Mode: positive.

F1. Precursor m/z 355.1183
117.033 Th / 14 = C8H5O+; 135.042 Th / 22; 137.057 Th / 22; 145.028 Th / 65 = C9H5O2+; 151.077 Th / 12; 161.060 Th / 21 = C10H9O2+; 163.039 Th / 100 = C9H7O3+; 177.055 Th / 68 = C10H9O3+; 239.069 Th / 16 = C15H11O3+; 271.095 Th / 37 = C16H15O4+ (C4H4O2 lost)
Interpretation: C20H19O6+; most likely C20H18O6 as [M+H]+. No structure assigned. (p = 0.99). Observed at 341 s.
Ranked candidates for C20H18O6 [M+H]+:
COc1cc(C=CC(=O)CC(=O)C=Cc2ccc(O)c(O)c2)ccc1O: 43%
Cc1cc(O)c(O)cc1C=CC(=O)CC(=O)C=Cc1ccc(O)c(O)c1: 6%
not listed: 51%

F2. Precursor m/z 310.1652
119.049 Th / 6 = C8H7O+; 147.045 Th / 15 = C9H7O2+ coumaroyl acylium; 175.039 Th / 30; 176.042 Th / 3; 207.065 Th / 32 = C11H11O4+ from *C(=O)C=Cc1cc(OC)c(O)c(OC)c1; 208.070 Th / 3; 236.066 Th / 4; 251.091 Th / 100 = C13H15O5+ from *CCOC(=O)C=Cc1cc(OC)c(O)c(OC)c1; 252.095 Th / 10
Interpretation: Level 2: Sinapine | C16H24NO5 | [M]+ | COc1cc(C=CC(=O)OCC[N+](C)(C)C)cc(OC)c1O. Belongs to Phenylpropanoids and polyketides > Cinnamic acids and derivatives. Observed at 188 s.

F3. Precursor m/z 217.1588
91.055 Th / 15 = C7H7+; 105.070 Th / 13 = C8H9+; 107.086 Th / 19 = C8H11+; 117.070 Th / 15 = C9H9+; 119.085 Th / 100 = C9H11+ (C6H10O lost); 135.080 Th / 9 = C9H11O+ (C6H10 lost); 135.117 Th / 33 = C10H15+ (C5H6O lost); 142.079 Th / 9; 157.102 Th / 11 = C12H13+ (C3H8O lost); 161.096 Th / 10 = C11H13O+ (C4H8 lost)
Interpretation: Ion formula C15H21O+; adduct and structure open. Class: Prenol lipids. (p = 1.00). Observed at 271 s.

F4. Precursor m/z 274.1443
115.054 Th / 23 = C9H7+; 123.044 Th / 30 = C7H7O2+; 133.065 Th / 16 = C9H9O+; 143.049 Th / 17 = C10H7O+; 147.045 Th / 21 = C9H7O2+; 161.059 Th / 26; 171.045 Th / 18 = C11H7O2+; 189.055 Th / 100 = C11H9O3+ (C5H11N lost); 190.057 Th / 14; 274.145 Th / 26 = precursor
Interpretation: Ion formula C16H20NO3+; adduct and structure open. (p = 1.00). Observed at 291 s.

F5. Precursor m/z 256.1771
98.060 Th / 29 = C5H8NO+; 124.112 Th / 16 = C8H14N+; 125.070 Th / 11; 139.034 Th / 14; 152.106 Th / 24 = C7H12N4+•; 169.134 Th / 73 = C9H17N2O+ (C2H5N3O lost); 195.114 Th / 28; 197.128 Th / 100 = C10H17N2O2+ (CH5N3 lost); 198.131 Th / 17; 256.176 Th / 33 = precursor
Interpretation: C11H22N5O2+; most likely C11H21N5O2 as [M+H]+. No structure assigned. Class: Carboxylic acids and derivatives. (p = 0.96). Observed at 28 s.
Ranked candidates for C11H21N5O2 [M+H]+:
CC(C)C1NC(=O)C(CCCNC(=N)N)NC1=O (in silico): 17%
not listed: 83%

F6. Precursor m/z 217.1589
91.055 Th / 11 = C7H7+; 103.055 Th / 4 = C8H7+; 117.070 Th / 13 = C9H9+; 119.086 Th / 100 = C9H11+ (C6H10O lost); 120.089 Th / 8; 121.101 Th / 3
Interpretation: Ion formula C15H21O+; adduct and structure open. Class: Prenol lipids. (p = 1.00). Observed at 338 s.

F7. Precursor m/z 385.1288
133.028 Th / 31 = C8H5O2+; 145.029 Th / 50 = C9H5O2+; 149.059 Th / 8 = C9H9O2+; 161.024 Th / 43 = C9H5O3+; 161.060 Th / 16 = C10H9O2+; 177.055 Th / 100 = C10H9O3+; 178.058 Th / 10; 193.050 Th / 60 = C10H9O4+; 269.081 Th / 18 = C16H13O4+; 301.107 Th / 19 = C17H17O5+ (C4H4O2 lost)
Interpretation: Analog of curcumin (COc1cc(C=CC(=O)CC(=O)C=Cc2ccc(O)c(OC)c2)ccc1O); mass difference +15.9949, +O. 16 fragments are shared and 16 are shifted. Formula C21H20O7, [M+H]+. The scaffold is a hypothesis. Observed at 340 s.

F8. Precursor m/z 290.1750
137.060 Th / 100 = C8H9O2+; 138.063 Th / 9; 138.091 Th / 18 = C8H12NO+; 153.114 Th / 3; 154.123 Th / 5 = C9H16NO+; 290.176 Th / 23 = precursor
Interpretation: Ion formula C17H24NO3+; adduct and structure open. (p = 0.99). Observed at 310 s.

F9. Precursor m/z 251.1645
91.054 Th / 5 = C7H7+; 107.085 Th / 5 = C8H11+; 115.054 Th / 7 = C9H7+; 117.069 Th / 13 = C9H9+; 119.085 Th / 22 = C9H11+; 135.080 Th / 100 = C9H11O+; 136.083 Th / 9
Interpretation: Ion formula C15H23O3+; adduct and structure open. (p = 1.00). Observed at 285 s.

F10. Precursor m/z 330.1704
117.033 Th / 7 = C8H5O+; 145.028 Th / 54 = C9H5O2+; 149.060 Th / 11 = C9H9O2+; 152.106 Th / 9 = C9H14NO+; 177.055 Th / 100 = C10H9O3+; 178.059 Th / 11; 180.102 Th / 9 = C10H14NO2+; 185.061 Th / 10 = C12H9O2+; 213.056 Th / 7; 245.079 Th / 14
Interpretation: Ion formula C19H24NO4+; adduct and structure open. Class: Cinnamic acids and derivatives. (p = 0.94). Observed at 303 s.

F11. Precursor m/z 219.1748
79.055 Th / 6; 83.050 Th / 5 = C5H7O+; 91.054 Th / 5 = C7H7+; 93.070 Th / 23 = C7H9+; 105.070 Th / 12 = C8H9+; 106.070 Th / 3; 119.086 Th / 18 = C9H11+; 121.101 Th / 100 = C9H13+ (C6H10O lost); 122.104 Th / 9; 133.076 Th / 4
Interpretation: Ion formula C15H23O+; adduct and structure open. Class: Prenol lipids. (p = 1.00). Observed at 348 s.
Ranked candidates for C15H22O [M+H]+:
Curlone, C=C1C=CC(C(C)CC(=O)C=C(C)C)CC1: 34%
not listed: 66%

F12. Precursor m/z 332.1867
86.097 Th / 40 = C5H12N+; 103.055 Th / 15 = C8H7+; 112.075 Th / 47 = C6H10NO+; 129.069 Th / 14 = C10H9+; 131.049 Th / 93 = C9H7O+; 149.060 Th / 12 = C9H9O2+; 157.063 Th / 37; 161.059 Th / 29 = C10H9O2+; 187.075 Th / 100 = C12H11O2+; 332.184 Th / 48 = precursor
Interpretation: Ion formula C19H26NO4+; adduct and structure open. Class: Benzodioxoles. (p = 0.99). Observed at 350 s.

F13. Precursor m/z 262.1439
89.039 Th / 3; 117.034 Th / 26 = C8H5O+; 134.036 Th / 3; 145.028 Th / 88 = C9H5O2+; 146.031 Th / 9; 149.060 Th / 15 = C9H9O2+; 177.054 Th / 100 = C10H9O3+ (C5H11N lost); 178.059 Th / 10; 200.143 Th / 3; 262.146 Th / 17 = precursor
Interpretation: Ion formula C15H20NO3+; adduct and structure open. Class: Cinnamic acids and derivatives. (p = 1.00). Observed at 289 s.

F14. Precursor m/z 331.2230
72.082 Th / 6; 101.060 Th / 13 = C5H9O2+; 136.076 Th / 7 = C8H10NO+; 154.122 Th / 43 = C9H16NO+; 155.125 Th / 3; 172.133 Th / 100 = C9H18NO2+; 173.136 Th / 8; 331.222 Th / 7 = precursor
Interpretation: C16H31N2O5+; most likely C16H30N2O5 as [M+H]+. No structure assigned. Class: Carboxylic acids and derivatives. (p = 0.95). Observed at 183 s.

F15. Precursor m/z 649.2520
333.068 Th / 10; 336.121 Th / 100 = C18H19NNaO4+; 337.120 Th / 21 = C22H18NaO2+; 338.126 Th / 4
Interpretation: Ion formula C36H38N2NaO8+; adduct and structure open. (p = 0.98). Observed at 267 s.

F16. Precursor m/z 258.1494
107.049 Th / 13 = C7H7O+; 117.069 Th / 19 = C9H9+; 131.050 Th / 8 = C9H7O+; 145.064 Th / 25 = C10H9O+; 151.098 Th / 8; 152.106 Th / 6 = C9H14NO+; 155.060 Th / 24; 173.060 Th / 100 = C11H9O2+ (C5H11N lost); 174.062 Th / 8; 258.150 Th / 15 = precursor
Interpretation: Ion formula C16H20NO2+; adduct and structure open. (p = 1.00). Observed at 314 s.

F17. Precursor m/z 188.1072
144.081 Th / 11 = C10H10N+ (C2H4O lost); 145.088 Th / 100 = C10H11N+•; 146.092 Th / 9; 173.083 Th / 15 = C11H11NO+•
Interpretation: C12H14NO+; most likely C12H13NO as [M+H]+. No structure assigned. (p = 0.96). Observed at 281 s.

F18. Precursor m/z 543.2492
135.042 Th / 5; 201.054 Th / 21 = C12H9O3+; 272.129 Th / 100 = C16H18NO3+; 273.132 Th / 26; 274.137 Th / 3; 275.162 Th / 4
Interpretation: Ion formula C32H35N2O6+; adduct and structure open. Class: Benzodioxoles. (p = 1.00). Observed at 337 s.

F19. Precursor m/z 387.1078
151.038 Th / 20 = C8H7O3+; 281.081 Th / 33 = C17H13O4+; 295.095 Th / 11; 309.077 Th / 100 = C18H13O5+ (C2H6O3 lost); 310.082 Th / 19; 311.055 Th / 12 = C17H11O6+ (C3H8O2 lost); 313.108 Th / 46 = C18H17O5+ (C2H2O3 lost); 326.078 Th / 65 = C18H14O6+•; 327.083 Th / 15; 341.104 Th / 19
Interpretation: C20H19O8+; most likely C20H18O8 as [M+H]+. No structure assigned. (p = 0.95). Observed at 240 s.

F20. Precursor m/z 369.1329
117.034 Th / 7 = C8H5O+; 137.061 Th / 16; 145.028 Th / 58 = C9H5O2+; 146.034 Th / 8; 149.057 Th / 11; 161.061 Th / 9; 177.055 Th / 100 = C10H9O3+; 178.060 Th / 9; 253.087 Th / 6; 285.116 Th / 7
Interpretation: C21H20O6, seen as [M+H]+. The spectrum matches curcumin, COc1cc(C=CC(=O)CC(=O)C=Cc2ccc(O)c(OC)c2)ccc1O (MSI level 2). Could also be COc1cc(C=CC(=O)C=C(O)C=Cc2ccc(O)c(OC)c2)ccc1O. Class: Phenylpropanoids and polyketides / Diarylheptanoids. Observed at 342 s.

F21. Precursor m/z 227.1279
93.070 Th / 13 = C7H9+; 95.048 Th / 9; 105.070 Th / 12 = C8H9+; 107.048 Th / 19; 121.065 Th / 12 = C8H9O+; 121.100 Th / 16; 145.101 Th / 15 = C11H13+ (CH6O4 lost); 153.054 Th / 100 = C8H9O3+ (C4H10O lost); 163.112 Th / 44 = C11H15O+ (CH2O2 + H2O lost); 191.107 Th / 25 = C12H15O2+ (2 H2O lost)
Interpretation: C12H19O4+; most likely C12H18O4 as [M+H]+. No structure assigned. (p = 0.96). Observed at 228 s.

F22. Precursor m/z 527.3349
273.146 Th / 14 = C15H22NaO3+; 274.148 Th / 3; 275.162 Th / 100 = C15H24NaO3+; 276.165 Th / 18
Interpretation: Ion formula C30H48NaO6+; adduct and structure open. (p = 0.95). Observed at 272 s.

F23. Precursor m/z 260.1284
112.076 Th / 5 = C6H10NO+ from *C(=O)N1CCCCC1; 117.034 Th / 12 = C8H5O+; 135.046 Th / 5; 145.028 Th / 43 = C9H5O2+; 146.029 Th / 3; 147.044 Th / 11 = C9H7O2+ coumaroyl acylium; 163.038 Th / 19 = C9H7O3+ caffeoyl acylium; 175.039 Th / 100 = C10H7O3+ from *C(=O)C=Cc1ccc2c(c1)OCO2; 176.043 Th / 11; 260.129 Th / 24 = precursor
Interpretation: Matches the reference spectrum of Ilepcimide. Formula C15H17NO3, ion [M+H]+, structure O=C(C=Cc1ccc2c(c1)OCO2)N1CCCCC1. Observed at 330 s.

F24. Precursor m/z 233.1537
79.053 Th / 3; 83.050 Th / 4 = C5H7O+; 91.055 Th / 7; 107.085 Th / 14 = C8H11+; 109.101 Th / 7 = C8H13+; 115.055 Th / 9 = C9H7+; 117.070 Th / 16 = C9H9+; 119.085 Th / 22 = C9H11+; 135.080 Th / 100 = C9H11O+ (C6H10O lost); 136.081 Th / 5
Interpretation: Ion formula C15H21O2+; adduct and structure open. (p = 0.99). Observed at 286 s.
Ranked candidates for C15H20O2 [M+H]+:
CC(C)=CC(=O)CC(C)c1ccc(C)cc1O: 9%
Turmeronol A, CC(C)=CC(=O)CC(C)c1ccc(C)c(O)c1: 6%
not listed: 85%

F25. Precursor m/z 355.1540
135.044 Th / 6 = C8H7O2+; 137.060 Th / 100 = C8H9O2+; 138.062 Th / 9; 145.026 Th / 8; 147.043 Th / 20 = C9H7O2+; 161.060 Th / 11 = C10H9O2+; 177.055 Th / 7 = C10H9O3+; 193.049 Th / 10 = C10H9O4+; 253.086 Th / 11 = C16H13O3+; 285.111 Th / 8 = C17H17O4+ (C4H6O lost)
Interpretation: Ion formula C21H23O5+; adduct and structure open. (p = 0.98). Observed at 337 s.
Ranked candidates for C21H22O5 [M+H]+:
1,7-bis(4-hydroxy-3-methoxyphenyl)hepta-4,6-dien-3-one, COc1cc(C=CC=CC(=O)CCc2ccc(O)c(OC)c2)ccc1O: 22%
not listed: 78%

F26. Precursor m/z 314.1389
93.070 Th / 5 = C7H9+; 103.054 Th / 10 = C8H7+; 117.033 Th / 16 = C8H5O+; 121.065 Th / 72 = C8H9O+ from *CCc1ccc(O)cc1; 122.069 Th / 6; 145.028 Th / 78 = C9H5O2+; 146.032 Th / 6; 149.060 Th / 15 = C9H9O2+ from *C=Cc1ccc(O)c(OC)c1; 177.055 Th / 100 = C10H9O3+ feruloyl acylium; 178.058 Th / 11
Interpretation: [M+H]+, C18H19NO4, COc1cc(C=CC(=O)NCCc2ccc(O)cc2)ccc1O, feruloyltyramine [level 2] Regioisomers cannot be ruled out by MS2. Observed at 266 s.

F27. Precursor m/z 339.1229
117.033 Th / 14 = C8H5O+; 119.049 Th / 21 = C8H7O+ from *C=Cc1ccc(O)cc1; 145.028 Th / 74 = C9H5O2+; 146.032 Th / 8; 147.044 Th / 100 = C9H7O2+ coumaroyl acylium; 149.059 Th / 12 = C9H9O2+; 177.055 Th / 100 = C10H9O3+ feruloyl acylium; 178.058 Th / 10; 223.075 Th / 13 = C15H11O2+; 255.102 Th / 13 = C16H15O3+ (C4H4O2 lost)
Interpretation: Putatively Demethoxycurcumin (C20H18O5, [M+H]+): COc1cc(C=CC(=O)CC(=O)C=Cc2ccc(O)cc2)ccc1O Regioisomers cannot be ruled out by MS2. Observed at 302 s.

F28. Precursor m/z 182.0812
91.055 Th / 100 = C7H7+ benzyl/tropylium; 95.050 Th / 47 = C6H7O+ from *c1ccc(O)cc1; 105.045 Th / 17; 107.050 Th / 18 = C7H7O+ hydroxybenzyl; 118.066 Th / 15 = C8H8N+ (CH2O2 + H2O lost); 119.049 Th / 90 = C8H7O+ (CH5NO2 lost); 123.044 Th / 61 = C7H7O2+ (C2H5NO lost); 124.046 Th / 10; 136.075 Th / 80 = C8H10NO+ tyrosine immonium; 147.043 Th / 18 = C9H7O2+ (H2O + NH3 lost)
Interpretation: Putatively Tyrosine (C9H11NO3, [M+H]+): NC(Cc1ccc(O)cc1)C(=O)O. Observed at 22 s.

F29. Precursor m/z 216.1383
103.054 Th / 36 = C8H7+; 104.059 Th / 4; 131.049 Th / 100 = C9H7O+ (C5H11N lost); 132.052 Th / 7; 216.137 Th / 23 = precursor
Interpretation: Ion formula C14H18NO+; adduct and structure open. Class: Cinnamic acids and derivatives. (p = 1.00). Observed at 334 s.

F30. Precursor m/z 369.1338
117.034 Th / 10 = C8H5O+; 137.060 Th / 5 = C8H9O2+; 145.028 Th / 66 = C9H5O2+; 146.032 Th / 6; 149.059 Th / 11 = C9H9O2+ from *C=Cc1ccc(O)c(OC)c1; 161.060 Th / 7 = C10H9O2+; 177.055 Th / 100 = C10H9O3+ feruloyl acylium; 178.058 Th / 9; 253.085 Th / 7 = C16H13O3+; 285.112 Th / 8 = C17H17O4+ (C4H4O2 lost)
Interpretation: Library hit: curcumin; C21H20O6; [M+H]+; C(=CC(=O)CC(=O)C=Cc1ccc(O)c(OC)c1)c1ccc(O)c(OC)c1. Observed at 307 s.

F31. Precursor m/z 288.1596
115.054 Th / 10 = C9H7+; 137.060 Th / 37 = C8H9O2+; 143.049 Th / 16 = C10H7O+; 160.052 Th / 10 = C10H8O2+•; 171.044 Th / 17 = C11H7O2+; 175.076 Th / 11 = C11H11O2+; 188.046 Th / 10 = C11H8O3+•; 203.070 Th / 100 = C12H11O3+ (C5H11N lost); 204.074 Th / 11; 288.159 Th / 9 = precursor
Interpretation: Ion formula C17H22NO3+; adduct and structure open. Class: Phenols. (p = 1.00). Observed at 319 s.

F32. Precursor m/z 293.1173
107.049 Th / 100 = C7H7O+; 108.053 Th / 5; 119.050 Th / 6; 131.049 Th / 28 = C9H7O+; 147.044 Th / 13 = C9H7O2+; 155.061 Th / 6; 173.062 Th / 7; 210.066 Th / 5; 225.090 Th / 23 = C15H13O2+ (C4H4O lost); 226.092 Th / 5
Interpretation: C19H17O3+; most likely C19H16O3 as [M+H]+. No structure assigned. (p = 0.91). Observed at 327 s.

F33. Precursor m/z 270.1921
98.060 Th / 19 = C5H8NO+; 138.128 Th / 8 = C9H16N+; 141.103 Th / 13 = C7H13N2O+; 166.121 Th / 8; 183.148 Th / 57; 184.152 Th / 5; 211.144 Th / 100 = C11H19N2O2+ (CH5N3 lost); 212.148 Th / 12; 253.167 Th / 5; 270.194 Th / 20 = precursor
Interpretation: C12H24N5O2+; most likely C12H23N5O2 as [M+H]+. No structure assigned. (p = 0.97). Observed at 50 s.
Ranked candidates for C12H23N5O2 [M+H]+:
cyclo(L-Leu-Arg), CC(C)CC1NC(=O)C(CCCNC(=N)N)NC1=O: 44%
CCC(C)C1NC(=O)C(CCCNC(=N)N)NC1=O (in silico): 7%
not listed: 49%

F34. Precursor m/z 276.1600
115.054 Th / 11 = C9H7+; 135.044 Th / 100 = C8H7O2+; 136.046 Th / 6; 143.050 Th / 13 = C10H7O+; 171.044 Th / 12; 173.062 Th / 5; 201.054 Th / 37; 202.057 Th / 6; 274.144 Th / 5; 274.274 Th / 25
Interpretation: Ion formula C16H22NO3+; adduct and structure open. Class: Benzodioxoles. (p = 1.00). Observed at 350 s.

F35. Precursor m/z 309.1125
107.050 Th / 10 = C7H7O+; 119.050 Th / 30 = C8H7O+ from *C=Cc1ccc(O)cc1; 120.054 Th / 4; 131.050 Th / 11; 147.044 Th / 100 = C9H7O2+ coumaroyl acylium; 148.049 Th / 5; 189.059 Th / 5; 225.091 Th / 6 = C15H13O2+ (C4H4O2 lost)
Interpretation: Putatively Bisdemethoxycurcumin (C19H16O4, [M+H]+): O=C(C=Cc1ccc(O)cc1)CC(=O)C=Cc1ccc(O)cc1. Class: Phenylpropanoids and polyketides > Diarylheptanoids. Observed at 333 s.

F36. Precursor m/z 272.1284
115.054 Th / 25 = C9H7+; 135.044 Th / 52 = C8H7O2+; 137.083 Th / 4; 143.049 Th / 30 = C10H7O+; 159.044 Th / 7 = C10H7O2+; 171.044 Th / 25 = C11H7O2+; 173.060 Th / 10 = C11H9O2+ from *C=CC=Cc1ccc2c(c1)OCO2; 201.055 Th / 100 = C12H9O3+ from *C(=O)C=CC=Cc1ccc2c(c1)OCO2; 202.058 Th / 12; 272.128 Th / 15 = precursor
Interpretation: [M+H]+ of Piperyline (C16H17NO3); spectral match. O=C(C=CC=Cc1ccc2c(c1)OCO2)N1CCCC1. Observed at 333 s.

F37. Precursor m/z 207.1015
95.050 Th / 6 = C6H7O+; 105.034 Th / 45 = C7H5O+; 107.050 Th / 5 = C7H7O+; 132.056 Th / 5; 133.026 Th / 10; 146.072 Th / 11 = C10H10O+•; 147.043 Th / 11 = C9H7O2+ (C3H8O lost); 151.039 Th / 100 = C8H7O3+ (C4H8 lost); 152.041 Th / 10; 161.096 Th / 9 = C11H13O+ (CH2O2 lost)
Interpretation: C12H15O3+; most likely C12H14O3 as [M+H]+. No structure assigned. (p = 0.98). Observed at 324 s.
Ranked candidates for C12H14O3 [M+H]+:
4-hydroxy-3-(3-methylbut-2-enyl)benzoic acid, CC(C)=CCc1cc(C(=O)O)ccc1O: 35%
not listed: 65%

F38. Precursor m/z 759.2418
391.116 Th / 100 = C21H20NaO6+; 392.119 Th / 23; 393.130 Th / 21 = C21H22NaO6+; 394.136 Th / 4
Interpretation: Ion formula C42H40NaO12+; adduct and structure open. (p = 0.96). Observed at 308 s.

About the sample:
Source given for the study: food metagenome
MS platform: maXis
Preparation in this study: Standard ethanol extraction; C18 reversed-phase UHPLC on a Bruker maXis Impact, positive-mode LC-MS/MS.
Extract: ethanol
Material: chicken flavor ramen seasoning
Method: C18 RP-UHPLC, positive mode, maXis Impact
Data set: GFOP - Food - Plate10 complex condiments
